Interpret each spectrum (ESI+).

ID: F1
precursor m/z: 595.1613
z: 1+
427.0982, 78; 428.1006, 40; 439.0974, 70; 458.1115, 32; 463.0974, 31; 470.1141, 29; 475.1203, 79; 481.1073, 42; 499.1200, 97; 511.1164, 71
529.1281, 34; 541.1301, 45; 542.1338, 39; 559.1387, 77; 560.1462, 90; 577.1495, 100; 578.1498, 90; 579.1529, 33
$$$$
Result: Ion formula C27H31O15+; adduct and structure open. Estimated probability 1.00. Elutes at 21.2 min.
Peak formulas, by exact mass: 427.0982 C22H19O9+ | 463.0974 C25H19O9+ | 470.1141 C24H22O10+• | 475.1203 C23H23O11+ | 481.1073 C25H21O10+ | 499.1200 C25H23O11+ loss of C2H8O4 | 511.1164 C26H23O11+ loss of CH8O4 | 529.1281 C26H25O12+ loss of CH6O3 | 541.1301 C27H25O12+ loss of 3 H2O | 542.1338 C27H26O12+• | 559.1387 C27H27O13+ loss of 2 H2O | 560.1462 C27H28O13+• | 577.1495 C27H29O14+ loss of H2O

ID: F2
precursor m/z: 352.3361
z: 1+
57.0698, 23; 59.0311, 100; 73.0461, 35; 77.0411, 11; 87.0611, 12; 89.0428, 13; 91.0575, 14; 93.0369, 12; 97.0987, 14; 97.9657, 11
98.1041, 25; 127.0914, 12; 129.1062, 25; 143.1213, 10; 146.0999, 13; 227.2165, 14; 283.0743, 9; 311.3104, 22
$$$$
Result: Not annotated. Elutes at 17.0 min.

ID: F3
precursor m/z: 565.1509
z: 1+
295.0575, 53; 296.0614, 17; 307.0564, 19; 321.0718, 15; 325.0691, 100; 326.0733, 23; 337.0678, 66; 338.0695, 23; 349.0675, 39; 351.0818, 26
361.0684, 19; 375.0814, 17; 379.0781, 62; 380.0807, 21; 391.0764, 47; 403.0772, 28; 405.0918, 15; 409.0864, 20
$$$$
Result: Isoschaftoside, C26H28O14, [M+H]+, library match (level 2). SMILES O=c1cc(-c2ccc(O)cc2)oc2c(C3OC(CO)C(O)C(O)C3O)c(O)c(C3OCC(O)C(O)C3O)c(O)c12 Could also be Schaftoside (O=c1cc(-c2ccc(O)cc2)oc2c(C3OCC(O)C(O)C3O)c(O)c(C3OC(CO)C(O)C(O)C3O)c(O)c12). Elutes at 20.9 min.
Peak formulas, by exact mass: 295.0575 C17H11O5+ | 307.0564 C18H11O5+ | 321.0718 C19H13O5+ | 325.0691 C18H13O6+ | 337.0678 C19H13O6+ | 351.0818 C20H15O6+ | 403.0772 C23H15O7+ | 405.0918 C23H17O7+

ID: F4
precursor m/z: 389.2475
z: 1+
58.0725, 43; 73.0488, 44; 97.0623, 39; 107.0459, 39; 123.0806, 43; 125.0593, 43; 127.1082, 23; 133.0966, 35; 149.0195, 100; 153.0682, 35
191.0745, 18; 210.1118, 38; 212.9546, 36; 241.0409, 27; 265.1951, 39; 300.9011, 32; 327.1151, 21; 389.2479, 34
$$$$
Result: No confident match or formula. Elutes at 23.5 min.

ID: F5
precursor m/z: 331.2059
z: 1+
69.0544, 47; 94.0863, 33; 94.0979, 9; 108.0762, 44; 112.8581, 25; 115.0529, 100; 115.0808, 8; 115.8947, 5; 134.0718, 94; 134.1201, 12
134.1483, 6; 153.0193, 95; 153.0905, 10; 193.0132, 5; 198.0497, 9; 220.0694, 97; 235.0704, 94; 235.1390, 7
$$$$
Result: Unknown. Elutes at 22.5 min.

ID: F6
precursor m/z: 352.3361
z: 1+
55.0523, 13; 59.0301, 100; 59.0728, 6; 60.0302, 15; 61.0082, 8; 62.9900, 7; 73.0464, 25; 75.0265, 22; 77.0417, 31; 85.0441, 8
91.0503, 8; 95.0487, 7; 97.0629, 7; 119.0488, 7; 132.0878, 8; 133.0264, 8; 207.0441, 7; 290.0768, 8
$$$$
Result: Unassigned. Elutes at 23.2 min.

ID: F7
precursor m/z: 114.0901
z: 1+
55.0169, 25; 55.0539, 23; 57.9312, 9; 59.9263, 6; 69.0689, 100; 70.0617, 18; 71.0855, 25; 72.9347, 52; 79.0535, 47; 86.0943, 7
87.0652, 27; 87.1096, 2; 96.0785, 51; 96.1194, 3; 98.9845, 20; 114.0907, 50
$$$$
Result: Ion formula C6H12NO+; adduct and structure open. Estimated probability 0.99. Elutes at 19.6 min.
Peak formulas, by exact mass: 55.0169 C3H3O+ loss of C3H9N | 55.0539 C4H7+ loss of C2H5NO | 69.0689 C5H9+ loss of CH3NO | 71.0855 C5H11+ loss of HNCO | 79.0535 C6H7+ loss of H2O + NH3 | 114.0907 C6H12NO+ precursor

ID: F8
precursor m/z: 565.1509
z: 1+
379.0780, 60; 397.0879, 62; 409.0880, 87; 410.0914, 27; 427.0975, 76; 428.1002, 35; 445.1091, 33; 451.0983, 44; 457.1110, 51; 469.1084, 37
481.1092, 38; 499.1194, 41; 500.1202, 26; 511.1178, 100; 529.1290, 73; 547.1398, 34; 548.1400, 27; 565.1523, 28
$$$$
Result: Isoschaftoside, C26H28O14, [M+H]+, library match (level 2). SMILES C1(c2c(O)c(C3OC(CO)C(O)C(O)C3O)c3oc(-c4ccc(O)cc4)cc(=O)c3c2O)OCC(O)C(O)C1O. Elutes at 20.9 min.
Peak formulas, by exact mass: 397.0879 C21H17O8+ | 427.0975 C22H19O9+ | 445.1091 C22H21O10+ | 451.0983 C24H19O9+ | 457.1110 C23H21O10+ | 469.1084 C24H21O10+ loss of C2H8O4 | 481.1092 C25H21O10+ loss of CH8O4 | 499.1194 C25H23O11+ loss of CH6O3 | 511.1178 C26H23O11+ loss of 3 H2O | 529.1290 C26H25O12+ loss of 2 H2O | 547.1398 C26H27O13+ loss of H2O | 565.1523 C26H29O14+ precursor

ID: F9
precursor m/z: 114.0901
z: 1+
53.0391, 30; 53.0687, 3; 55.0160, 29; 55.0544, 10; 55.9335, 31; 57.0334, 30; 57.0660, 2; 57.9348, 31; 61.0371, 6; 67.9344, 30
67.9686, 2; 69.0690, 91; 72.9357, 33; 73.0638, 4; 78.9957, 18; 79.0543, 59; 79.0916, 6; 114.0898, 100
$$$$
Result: Ion formula C6H12NO+; adduct and structure open. Estimated probability 0.96. Elutes at 21.6 min.
Peak formulas, by exact mass: 53.0391 C4H5+ loss of C2H7NO | 55.0544 C4H7+ loss of C2H5NO | 57.0334 C3H5O+ loss of C3H7N | 69.0690 C5H9+ loss of CH3NO | 73.0638 C4H9O+ loss of C2H3N | 79.0543 C6H7+ loss of H2O + NH3 | 114.0898 C6H12NO+ precursor

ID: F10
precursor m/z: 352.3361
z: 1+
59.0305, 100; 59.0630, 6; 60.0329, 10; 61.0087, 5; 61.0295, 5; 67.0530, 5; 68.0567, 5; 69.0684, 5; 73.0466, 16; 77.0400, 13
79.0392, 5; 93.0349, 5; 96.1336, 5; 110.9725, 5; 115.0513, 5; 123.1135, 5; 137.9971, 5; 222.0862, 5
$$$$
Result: No confident match or formula. Elutes at 23.2 min.

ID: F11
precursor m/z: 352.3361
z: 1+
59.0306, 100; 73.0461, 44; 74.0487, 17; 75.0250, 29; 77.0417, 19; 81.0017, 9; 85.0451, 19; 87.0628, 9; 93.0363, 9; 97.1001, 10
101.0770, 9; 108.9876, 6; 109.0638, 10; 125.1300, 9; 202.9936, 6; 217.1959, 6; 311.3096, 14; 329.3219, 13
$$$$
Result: Not annotated. Elutes at 16.6 min.

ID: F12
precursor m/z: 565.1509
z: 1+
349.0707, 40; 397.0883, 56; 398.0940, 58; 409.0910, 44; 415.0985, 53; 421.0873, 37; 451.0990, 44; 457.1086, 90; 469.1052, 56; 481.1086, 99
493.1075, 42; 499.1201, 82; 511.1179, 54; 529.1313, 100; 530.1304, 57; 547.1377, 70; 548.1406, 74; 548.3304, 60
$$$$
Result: Schaftoside, O=c1cc(-c2ccc(O)cc2)oc2c(C3OCC(O)C(O)C3O)c(O)c(C3OC(CO)C(O)C(O)C3O)c(O)c12 or a close isomer (C26H28O14, [M+H]+). Estimated probability 0.95. Elutes at 21.2 min.
Ranked candidates for C26H28O14 [M+H]+: Schaftoside, O=c1cc(-c2ccc(O)cc2)oc2c(C3OCC(O)C(O)C3O)c(O)c(C3OC(CO)C(O)C(O)C3O)c(O)c12 (45%) | Isoschaftoside, O=c1cc(-c2ccc(O)cc2)oc2c(C3OC(CO)C(O)C(O)C3O)c(O)c(C3OCC(O)C(O)C3O)c(O)c12 (21%) | Apigenin 6-C-glucoside 8-C-arabinoside, O=c1cc(-c2ccc(O)cc2)oc2c(C3OC(CO)C(O)C3O)c(O)c(C3OC(CO)C(O)C(O)C3O)c(O)c12 (9%) | O=c1c(C2OCC(O)C(O)C2O)c(-c2ccc(O)cc2)oc2cc(O)c(C3OC(CO)C(O)C(O)C3O)c(O)c12 (7%) | O=c1c(C2OCC(O)C(O)C2O)c(-c2ccc(O)cc2)oc2c(C3OC(CO)C(O)C(O)C3O)c(O)cc(O)c12 (6%) | not listed (12%)
Peak formulas, by exact mass: 397.0883 C21H17O8+ | 398.0940 C21H18O8+• | 415.0985 C21H19O9+ | 421.0873 C23H17O8+ | 451.0990 C24H19O9+ | 457.1086 C23H21O10+ | 481.1086 C25H21O10+ loss of CH8O4 | 493.1075 C26H21O10+ loss of H8O4 | 499.1201 C25H23O11+ loss of CH6O3 | 511.1179 C26H23O11+ loss of 3 H2O | 529.1313 C26H25O12+ loss of 2 H2O | 547.1377 C26H27O13+ loss of H2O

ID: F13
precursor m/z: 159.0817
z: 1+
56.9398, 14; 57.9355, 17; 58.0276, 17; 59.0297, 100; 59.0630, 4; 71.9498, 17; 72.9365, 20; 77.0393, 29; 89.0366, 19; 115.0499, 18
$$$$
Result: No annotation. Elutes at 23.5 min.

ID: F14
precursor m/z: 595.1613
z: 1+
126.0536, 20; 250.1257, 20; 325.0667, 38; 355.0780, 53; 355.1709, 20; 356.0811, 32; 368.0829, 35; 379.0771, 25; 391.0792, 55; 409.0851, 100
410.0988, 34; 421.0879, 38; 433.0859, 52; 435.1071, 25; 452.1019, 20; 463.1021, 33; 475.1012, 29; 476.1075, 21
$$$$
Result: No annotation. Elutes at 21.3 min.

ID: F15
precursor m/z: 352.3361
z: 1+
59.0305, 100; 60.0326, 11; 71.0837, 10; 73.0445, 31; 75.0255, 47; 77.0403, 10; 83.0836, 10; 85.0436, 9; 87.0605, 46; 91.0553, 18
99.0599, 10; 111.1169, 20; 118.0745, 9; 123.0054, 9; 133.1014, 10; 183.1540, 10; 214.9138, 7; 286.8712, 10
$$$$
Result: No annotation. Elutes at 15.8 min.

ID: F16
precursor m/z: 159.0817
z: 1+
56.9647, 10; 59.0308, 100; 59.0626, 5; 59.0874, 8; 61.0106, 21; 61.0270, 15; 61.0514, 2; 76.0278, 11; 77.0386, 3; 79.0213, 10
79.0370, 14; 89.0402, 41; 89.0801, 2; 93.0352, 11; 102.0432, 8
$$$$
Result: Unassigned. Elutes at 23.0 min.

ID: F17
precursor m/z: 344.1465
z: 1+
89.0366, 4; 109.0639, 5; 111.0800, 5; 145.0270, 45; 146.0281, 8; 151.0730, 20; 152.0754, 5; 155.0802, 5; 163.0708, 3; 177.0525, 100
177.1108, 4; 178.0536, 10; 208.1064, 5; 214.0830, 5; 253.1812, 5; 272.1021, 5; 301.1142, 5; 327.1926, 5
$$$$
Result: Ion formula C19H22NO5+; adduct and structure open. Likely class: Cinnamic acids and derivatives. Estimated probability 1.00. Elutes at 23.1 min.
Peak formulas, by exact mass: 109.0639 C7H9O+ | 111.0800 C7H11O+ | 145.0270 C9H5O2+ | 151.0730 C9H11O2+ | 177.0525 C10H9O3+ | 214.0830 C13H12NO2+

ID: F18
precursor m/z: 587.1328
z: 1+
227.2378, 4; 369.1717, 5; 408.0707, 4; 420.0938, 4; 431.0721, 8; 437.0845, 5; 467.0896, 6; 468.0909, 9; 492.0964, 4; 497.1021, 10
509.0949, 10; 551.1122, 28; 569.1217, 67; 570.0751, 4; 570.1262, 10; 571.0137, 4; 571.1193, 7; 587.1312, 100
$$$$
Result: Schaftoside, O=c1cc(-c2ccc(O)cc2)oc2c(C3OCC(O)C(O)C3O)c(O)c(C3OC(CO)C(O)C(O)C3O)c(O)c12 or a close isomer (C26H28O14, [M+Na]+). Estimated probability 0.93. Elutes at 21.0 min.
Ranked candidates for C26H28O14 [M+Na]+: Schaftoside, O=c1cc(-c2ccc(O)cc2)oc2c(C3OCC(O)C(O)C3O)c(O)c(C3OC(CO)C(O)C(O)C3O)c(O)c12 (45%) | Isoschaftoside, O=c1cc(-c2ccc(O)cc2)oc2c(C3OC(CO)C(O)C(O)C3O)c(O)c(C3OCC(O)C(O)C3O)c(O)c12 (14%) | Apigenin 6-C-glucoside 8-C-arabinoside, O=c1cc(-c2ccc(O)cc2)oc2c(C3OC(CO)C(O)C3O)c(O)c(C3OC(CO)C(O)C(O)C3O)c(O)c12 (7%) | O=c1cc(-c2ccc(O)cc2)oc2c(C3OC(CO)C(O)C(O)C3O)c(O)c(C3OC(CO)C(O)C3O)c(O)c12 (6%) | 6-C-(alpha-arabinosyl)-8-C-(beta-arabinosyl)chrysoeriol, COc1cc(-c2cc(=O)c3c(O)c(C4OCC(O)C(O)C4O)c(O)c(C4OCC(O)C(O)C4O)c3o2)ccc1O (4%) | not listed (24%)
Peak formulas, by exact mass: 431.0721 C24H15O8+ | 467.0896 C22H20NaO10+ | 569.1217 C26H26NaO13+ loss of H2O | 587.1312 C26H28NaO14+ precursor

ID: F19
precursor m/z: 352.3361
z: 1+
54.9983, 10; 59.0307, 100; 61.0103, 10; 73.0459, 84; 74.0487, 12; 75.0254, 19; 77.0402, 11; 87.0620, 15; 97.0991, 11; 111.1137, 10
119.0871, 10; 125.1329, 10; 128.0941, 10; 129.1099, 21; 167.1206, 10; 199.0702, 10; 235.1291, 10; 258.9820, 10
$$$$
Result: No annotation. Elutes at 17.8 min.

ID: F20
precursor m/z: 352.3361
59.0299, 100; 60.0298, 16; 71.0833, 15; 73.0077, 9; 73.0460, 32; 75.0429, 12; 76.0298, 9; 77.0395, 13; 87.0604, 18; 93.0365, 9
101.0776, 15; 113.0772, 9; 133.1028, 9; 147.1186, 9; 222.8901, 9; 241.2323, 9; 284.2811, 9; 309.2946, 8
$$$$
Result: Not annotated. Elutes at 18.0 min.

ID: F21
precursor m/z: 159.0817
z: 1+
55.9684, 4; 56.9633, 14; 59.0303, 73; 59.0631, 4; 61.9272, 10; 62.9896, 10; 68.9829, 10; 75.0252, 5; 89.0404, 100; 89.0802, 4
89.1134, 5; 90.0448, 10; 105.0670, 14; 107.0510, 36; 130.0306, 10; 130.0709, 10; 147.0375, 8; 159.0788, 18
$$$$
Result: Not annotated. Elutes at 22.3 min.

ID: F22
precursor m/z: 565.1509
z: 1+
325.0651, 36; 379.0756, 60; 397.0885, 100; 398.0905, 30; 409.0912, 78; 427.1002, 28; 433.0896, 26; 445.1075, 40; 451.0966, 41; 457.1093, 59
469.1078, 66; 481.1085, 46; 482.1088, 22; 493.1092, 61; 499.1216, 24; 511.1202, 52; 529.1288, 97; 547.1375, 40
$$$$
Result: Isoschaftoside, O=c1cc(-c2ccc(O)cc2)oc2c(C3OC(CO)C(O)C(O)C3O)c(O)c(C3OCC(O)C(O)C3O)c(O)c12 or a close isomer (C26H28O14, [M+H]+). Estimated probability 0.98. Elutes at 21.0 min.
Peak formulas, by exact mass: 397.0885 C21H17O8+ | 427.1002 C22H19O9+ | 433.0896 C24H17O8+ | 445.1075 C22H21O10+ | 451.0966 C24H19O9+ | 457.1093 C23H21O10+ | 469.1078 C24H21O10+ loss of C2H8O4 | 481.1085 C25H21O10+ loss of CH8O4 | 493.1092 C26H21O10+ loss of H8O4 | 499.1216 C25H23O11+ loss of CH6O3 | 511.1202 C26H23O11+ loss of 3 H2O | 529.1288 C26H25O12+ loss of 2 H2O | 547.1375 C26H27O13+ loss of H2O

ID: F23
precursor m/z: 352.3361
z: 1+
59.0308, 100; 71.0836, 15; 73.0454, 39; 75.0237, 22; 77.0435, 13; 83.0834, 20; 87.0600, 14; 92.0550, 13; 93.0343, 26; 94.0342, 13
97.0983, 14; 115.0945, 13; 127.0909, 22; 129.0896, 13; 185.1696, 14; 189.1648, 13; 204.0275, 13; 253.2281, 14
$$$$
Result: Not annotated. Elutes at 23.4 min.

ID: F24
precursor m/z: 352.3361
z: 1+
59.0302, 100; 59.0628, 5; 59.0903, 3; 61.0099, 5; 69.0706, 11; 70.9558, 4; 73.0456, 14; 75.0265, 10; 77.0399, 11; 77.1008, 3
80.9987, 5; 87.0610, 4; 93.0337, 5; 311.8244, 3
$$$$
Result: Unknown. Elutes at 16.8 min.

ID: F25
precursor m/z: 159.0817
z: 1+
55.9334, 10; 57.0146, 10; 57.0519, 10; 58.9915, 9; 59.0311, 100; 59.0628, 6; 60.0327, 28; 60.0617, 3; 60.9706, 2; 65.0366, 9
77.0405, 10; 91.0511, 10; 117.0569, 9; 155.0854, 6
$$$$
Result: Unassigned. Elutes at 23.1 min.

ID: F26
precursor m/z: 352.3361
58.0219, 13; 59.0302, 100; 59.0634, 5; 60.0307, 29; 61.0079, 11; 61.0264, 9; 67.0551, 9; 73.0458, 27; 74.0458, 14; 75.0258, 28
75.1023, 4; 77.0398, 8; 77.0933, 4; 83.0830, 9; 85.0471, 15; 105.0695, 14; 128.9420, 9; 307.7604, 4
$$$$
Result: Not annotated. Elutes at 14.7 min.

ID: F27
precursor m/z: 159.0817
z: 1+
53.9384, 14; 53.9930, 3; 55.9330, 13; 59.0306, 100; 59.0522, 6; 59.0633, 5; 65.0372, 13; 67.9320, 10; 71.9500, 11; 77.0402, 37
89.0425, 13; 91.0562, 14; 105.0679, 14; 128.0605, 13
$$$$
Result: Unknown. Elutes at 22.1 min.

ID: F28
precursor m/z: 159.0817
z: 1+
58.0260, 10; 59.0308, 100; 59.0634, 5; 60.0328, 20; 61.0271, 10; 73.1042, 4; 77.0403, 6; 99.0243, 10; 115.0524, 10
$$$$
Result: No annotation. Elutes at 22.6 min.

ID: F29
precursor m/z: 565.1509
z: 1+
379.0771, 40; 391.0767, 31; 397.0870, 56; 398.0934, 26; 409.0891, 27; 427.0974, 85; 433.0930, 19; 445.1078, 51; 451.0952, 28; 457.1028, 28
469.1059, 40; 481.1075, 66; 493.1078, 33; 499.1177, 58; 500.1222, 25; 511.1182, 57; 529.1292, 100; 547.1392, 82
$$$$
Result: C26H28O14, [M+H]+: Isoschaftoside or an isomer (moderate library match). O=c1cc(-c2ccc(O)cc2)oc2c(C3OC(CO)C(O)C(O)C3O)c(O)c(C3OCC(O)C(O)C3O)c(O)c12 The spectrum does not separate it from Schaftoside (O=c1cc(-c2ccc(O)cc2)oc2c(C3OCC(O)C(O)C3O)c(O)c(C3OC(CO)C(O)C(O)C3O)c(O)c12). Elutes at 21.1 min.
Peak formulas, by exact mass: 397.0870 C21H17O8+ | 427.0974 C22H19O9+ | 445.1078 C22H21O10+ | 493.1078 C26H21O10+ loss of H8O4 | 511.1182 C26H23O11+ loss of 3 H2O | 529.1292 C26H25O12+ loss of 2 H2O

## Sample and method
Organism or sample type: Brachypodium distachyon
Instrument: 6520 Quadrupole Time-of-Flight LC/MS
Preparation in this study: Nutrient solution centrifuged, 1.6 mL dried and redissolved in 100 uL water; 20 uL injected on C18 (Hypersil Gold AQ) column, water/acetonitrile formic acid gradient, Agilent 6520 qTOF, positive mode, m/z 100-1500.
Material: plant growth solution
Strain: Bd21 and SBW25
Data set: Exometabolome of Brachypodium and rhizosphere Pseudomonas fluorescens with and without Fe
